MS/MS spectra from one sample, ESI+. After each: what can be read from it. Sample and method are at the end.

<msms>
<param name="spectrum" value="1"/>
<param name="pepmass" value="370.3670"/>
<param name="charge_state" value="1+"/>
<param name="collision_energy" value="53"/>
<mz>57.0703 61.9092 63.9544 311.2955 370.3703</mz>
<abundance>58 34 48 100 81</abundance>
<ion>"C4H9+" "" "" "C20H39O2+ (C3H9N lost)" "precursor"</ion>
</msms>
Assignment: Composition C23H48NO2+; not identified further. (p = 0.93). Retention 28.5 min.

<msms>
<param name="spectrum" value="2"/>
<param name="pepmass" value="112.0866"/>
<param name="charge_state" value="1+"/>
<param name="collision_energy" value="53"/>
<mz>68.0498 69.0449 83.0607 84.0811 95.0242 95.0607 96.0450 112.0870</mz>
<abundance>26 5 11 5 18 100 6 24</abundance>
<ion>"C4H6N+ (CH4N2 lost)" "C3H5N2+ (C2H5N lost)" "C4H7N2+ (CH3N lost)" "" "" "C5H7N2+ (NH3 lost)" "" "precursor"</ion>
</msms>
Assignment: Histamine, NCCc1c[nH]cn1; C5H9N3, [M+H]+. No standard was run. Class: Organonitrogen compounds. (p = 0.94). Retention 19.5 min.
Candidates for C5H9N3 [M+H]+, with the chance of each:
  Histamine, NCCc1c[nH]cn1 (94%)
  not listed (6%)

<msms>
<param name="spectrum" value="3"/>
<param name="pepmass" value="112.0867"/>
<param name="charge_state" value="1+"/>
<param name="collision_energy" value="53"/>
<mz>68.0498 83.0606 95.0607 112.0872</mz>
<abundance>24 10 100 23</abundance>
<ion>"C4H6N+ (CH4N2 lost)" "C4H7N2+ (CH3N lost)" "C5H7N2+ (NH3 lost)" "precursor"</ion>
</msms>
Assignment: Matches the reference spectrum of Histamine. Formula C5H9N3, ion [M+H]+, structure NCCc1c[nH]cn1. Belongs to Organonitrogen compounds. Retention 19.9 min.

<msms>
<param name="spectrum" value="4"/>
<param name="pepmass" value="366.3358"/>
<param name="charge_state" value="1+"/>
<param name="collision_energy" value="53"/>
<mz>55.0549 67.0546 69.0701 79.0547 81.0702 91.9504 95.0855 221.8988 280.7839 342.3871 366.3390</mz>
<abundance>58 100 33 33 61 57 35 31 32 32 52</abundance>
<ion>"C4H7+" "C5H7+" "C5H9+" "C6H7+" "C6H9+" "" "C7H11+" "" "" "" "precursor"</ion>
</msms>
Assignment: Composition C23H44NO2+; not identified further. (p = 0.99). Retention 28.5 min.

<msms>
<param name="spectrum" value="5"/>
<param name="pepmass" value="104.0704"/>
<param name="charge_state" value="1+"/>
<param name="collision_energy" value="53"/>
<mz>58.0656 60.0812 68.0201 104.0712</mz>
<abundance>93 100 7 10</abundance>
<ion>"C3H8N+ (CH2O2 lost)" "C3H10N+ (CO2 lost)" "" "precursor"</ion>
</msms>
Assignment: Likely formula C4H9NO2 ([M+H]+, ion C4H10NO2+). (p = 0.93). Retention 31.8 min.
Candidates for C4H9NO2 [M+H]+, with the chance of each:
  N-Ethylglycine, CCNCC(=O)O (33%)
  Dimethylglycine, CN(C)CC(=O)O (11%)
  3-amino-1-hydroxybutan-2-one, CC(N)C(=O)CO (4%)
  not listed (52%)

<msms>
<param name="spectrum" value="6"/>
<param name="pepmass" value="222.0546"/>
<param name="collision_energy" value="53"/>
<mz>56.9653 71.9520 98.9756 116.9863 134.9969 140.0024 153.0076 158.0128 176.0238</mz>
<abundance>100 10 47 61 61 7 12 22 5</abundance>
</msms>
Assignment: Not annotated. Retention 20.1 min.

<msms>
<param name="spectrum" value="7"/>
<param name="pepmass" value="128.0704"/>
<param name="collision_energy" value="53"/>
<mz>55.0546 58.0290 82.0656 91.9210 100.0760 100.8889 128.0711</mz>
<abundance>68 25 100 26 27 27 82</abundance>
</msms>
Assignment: No confident match or formula. Retention 23.6 min.

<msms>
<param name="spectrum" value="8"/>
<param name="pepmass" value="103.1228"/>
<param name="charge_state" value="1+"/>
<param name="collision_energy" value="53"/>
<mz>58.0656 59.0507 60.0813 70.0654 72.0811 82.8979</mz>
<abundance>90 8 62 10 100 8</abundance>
<ion>"C3H8N+ (C2H7N lost)" "" "C3H10N+ (C2H5N lost)" "" "C4H10N+ (CH5N lost)" ""</ion>
</msms>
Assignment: Likely formula C5H14N2 ([M+H]+, ion C5H15N2+). Class: Organonitrogen compounds. (p = 0.98). Retention 20.3 min.

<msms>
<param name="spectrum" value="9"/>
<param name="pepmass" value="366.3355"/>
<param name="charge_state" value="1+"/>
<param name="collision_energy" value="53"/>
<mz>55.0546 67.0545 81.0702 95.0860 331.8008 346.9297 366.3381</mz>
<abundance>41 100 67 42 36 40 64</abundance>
<ion>"C4H7+" "C5H7+" "C6H9+" "C7H11+" "" "" "precursor"</ion>
</msms>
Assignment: Composition C23H44NO2+; not identified further. (p = 0.99). Retention 28.2 min.

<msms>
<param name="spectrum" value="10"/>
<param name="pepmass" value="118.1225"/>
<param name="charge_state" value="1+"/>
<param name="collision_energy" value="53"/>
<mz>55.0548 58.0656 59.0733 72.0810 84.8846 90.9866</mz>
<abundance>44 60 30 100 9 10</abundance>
<ion>"C4H7+ (C2H9NO lost)" "C3H8N+ (C3H8O lost)" "" "C4H10N+ (C2H6O lost)" "" ""</ion>
</msms>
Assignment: Composition C6H16NO+; not identified further. Class: Organonitrogen compounds. (p = 1.00). Retention 30.5 min.
Candidates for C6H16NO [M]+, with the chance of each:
  2-methylcholine, CC(O)C[N+](C)(C)C (10%)
  not listed (90%)

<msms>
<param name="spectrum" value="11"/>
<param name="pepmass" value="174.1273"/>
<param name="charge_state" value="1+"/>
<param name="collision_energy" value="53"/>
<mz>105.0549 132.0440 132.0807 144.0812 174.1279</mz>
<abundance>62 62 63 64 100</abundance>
<ion>"" "" "C9H10N+ (C3H6 lost)" "C10H10N+ (C2H6 lost)" "precursor"</ion>
</msms>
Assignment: Composition C12H16N+; not identified further. (p = 0.97). Retention 31.3 min.
Candidates, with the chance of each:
  6-methyl-1-phenyl-2,3,4,5-tetrahydropyridin-1-ium, CC1=[N+](c2ccccc2)CCCC1 as [M]+ (6%)
  CC1(C)C2Cc3cccnc3C1C2 as [M+H]+ (4%)
  CC1(C)C2Cc3ncccc3C1C2 as [M+H]+ (4%)
  not listed (86%)

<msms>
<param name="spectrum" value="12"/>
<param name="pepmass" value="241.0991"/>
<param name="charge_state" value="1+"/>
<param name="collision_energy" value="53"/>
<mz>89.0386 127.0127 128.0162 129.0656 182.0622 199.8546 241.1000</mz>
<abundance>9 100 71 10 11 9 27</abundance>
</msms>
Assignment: No confident match or formula. Retention 23.7 min.

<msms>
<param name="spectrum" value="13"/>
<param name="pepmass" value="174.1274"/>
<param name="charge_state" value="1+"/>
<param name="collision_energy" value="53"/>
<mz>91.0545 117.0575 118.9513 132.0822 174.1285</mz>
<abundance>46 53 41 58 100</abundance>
<ion>"C7H7+ (C5H9N lost)" "C8H7N+•" "" "C9H10N+ (C3H6 lost)" "precursor"</ion>
</msms>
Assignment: Composition C12H16N+; not identified further. (p = 0.97). Retention 32.9 min.

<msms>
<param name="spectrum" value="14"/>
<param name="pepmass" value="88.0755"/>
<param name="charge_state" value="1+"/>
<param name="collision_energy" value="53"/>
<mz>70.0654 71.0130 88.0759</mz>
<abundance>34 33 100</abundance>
<ion>"C4H8N+ (H2O lost)" "" "precursor"</ion>
</msms>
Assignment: Likely formula C4H9NO ([M+H]+, ion C4H10NO+). (p = 0.93). Retention 19.2 min.
Candidates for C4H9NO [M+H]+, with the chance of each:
  2-(1-Aziridinyl)ethanol, OCCN1CC1 (17%)
  pyrrolidin-3-ol, OC1CCNC1 (6%)
  Morpholine, C1COCCN1 (6%)
  3-aminobutan-2-one, CC(=O)C(C)N (4%)
  not listed (67%)

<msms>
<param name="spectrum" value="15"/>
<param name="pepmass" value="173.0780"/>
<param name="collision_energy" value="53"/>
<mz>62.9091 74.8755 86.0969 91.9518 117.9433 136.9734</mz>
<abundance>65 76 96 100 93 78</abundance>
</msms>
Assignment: Unknown. Retention 23.5 min.

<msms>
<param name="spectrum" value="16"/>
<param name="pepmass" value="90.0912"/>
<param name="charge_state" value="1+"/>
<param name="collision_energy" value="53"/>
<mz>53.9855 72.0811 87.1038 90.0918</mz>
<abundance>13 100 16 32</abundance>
<ion>"" "C4H10N+ (H2O lost)" "" "precursor"</ion>
</msms>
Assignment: Likely formula C4H11NO ([M+H]+, ion C4H12NO+). (p = 0.91). Retention 30.8 min.
Candidates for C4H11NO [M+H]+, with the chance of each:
  Dimethylethanolamine, CN(C)CCO (41%)
  2-(ethylamino)ethanol, CCNCCO (13%)
  propan-2-yloxymethanamine, CC(C)OCN (5%)
  not listed (41%)

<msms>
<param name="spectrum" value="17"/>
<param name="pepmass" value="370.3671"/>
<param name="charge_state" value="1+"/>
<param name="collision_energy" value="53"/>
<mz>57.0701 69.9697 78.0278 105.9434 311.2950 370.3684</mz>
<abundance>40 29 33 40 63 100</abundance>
<ion>"C4H9+" "" "" "" "C20H39O2+ (C3H9N lost)" "precursor"</ion>
</msms>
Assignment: Composition C23H48NO2+; not identified further. (p = 0.93). Retention 29.3 min.

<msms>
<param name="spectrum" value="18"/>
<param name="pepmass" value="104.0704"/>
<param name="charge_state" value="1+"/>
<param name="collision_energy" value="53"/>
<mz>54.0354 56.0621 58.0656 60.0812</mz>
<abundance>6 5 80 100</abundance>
<ion>"" "" "C3H8N+ (CH2O2 lost)" "C3H10N+ (CO2 lost)"</ion>
</msms>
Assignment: Likely formula C4H9NO2 ([M+H]+, ion C4H10NO2+). (p = 0.95). Retention 33.0 min.
Candidates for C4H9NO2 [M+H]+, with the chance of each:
  N-Ethylglycine, CCNCC(=O)O (26%)
  Dimethylglycine, CN(C)CC(=O)O (7%)
  2-aminobutyric acid, CCC(N)C(=O)O (5%)
  Methyl L-alaninate, COC(=O)C(C)N (3%)
  not listed (59%)

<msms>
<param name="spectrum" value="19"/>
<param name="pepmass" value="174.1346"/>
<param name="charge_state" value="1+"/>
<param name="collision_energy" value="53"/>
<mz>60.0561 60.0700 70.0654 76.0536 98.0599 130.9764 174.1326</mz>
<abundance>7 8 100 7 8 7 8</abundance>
<ion>"" "" "C4H8N+" "" "" "" ""</ion>
</msms>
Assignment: Likely formula C6H15N5O ([M+H]+, ion C6H16N5O+). (p = 0.98). Retention 22.0 min.
Candidates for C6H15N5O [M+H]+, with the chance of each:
  2-amino-5-carbamimidamidopentanimidic acid, N=C(N)NCCCC(N)C(N)=O (25%)
  not listed (75%)

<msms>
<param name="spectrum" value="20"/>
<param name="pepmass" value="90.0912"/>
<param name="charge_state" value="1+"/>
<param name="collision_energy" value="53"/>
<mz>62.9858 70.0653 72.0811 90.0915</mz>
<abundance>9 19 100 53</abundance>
<ion>"" "" "C4H10N+ (H2O lost)" "precursor"</ion>
</msms>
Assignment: Likely formula C4H11NO ([M+H]+, ion C4H12NO+). (p = 0.91). Retention 29.2 min.
Candidates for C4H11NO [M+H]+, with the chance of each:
  Dimethylethanolamine, CN(C)CCO (41%)
  2-(ethylamino)ethanol, CCNCCO (10%)
  propan-2-yloxymethanamine, CC(C)OCN (4%)
  not listed (45%)

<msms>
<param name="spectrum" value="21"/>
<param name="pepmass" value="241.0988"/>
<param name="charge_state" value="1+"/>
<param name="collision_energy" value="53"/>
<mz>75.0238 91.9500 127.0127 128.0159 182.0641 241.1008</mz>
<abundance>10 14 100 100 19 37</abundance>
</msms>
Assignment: No confident match or formula. Retention 19.5 min.

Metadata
Organism: Rattus norvegicus
Mass spectrometer: Thermo Q Exactive Orbitrap
Study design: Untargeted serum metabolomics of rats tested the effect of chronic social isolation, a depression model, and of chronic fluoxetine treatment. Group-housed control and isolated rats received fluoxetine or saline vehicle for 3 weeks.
Sample: time: 3 weeks treatment; treatment: fluoxetine; dose: 15 mg/kg/day; health: control (group housed); material: serum
Study: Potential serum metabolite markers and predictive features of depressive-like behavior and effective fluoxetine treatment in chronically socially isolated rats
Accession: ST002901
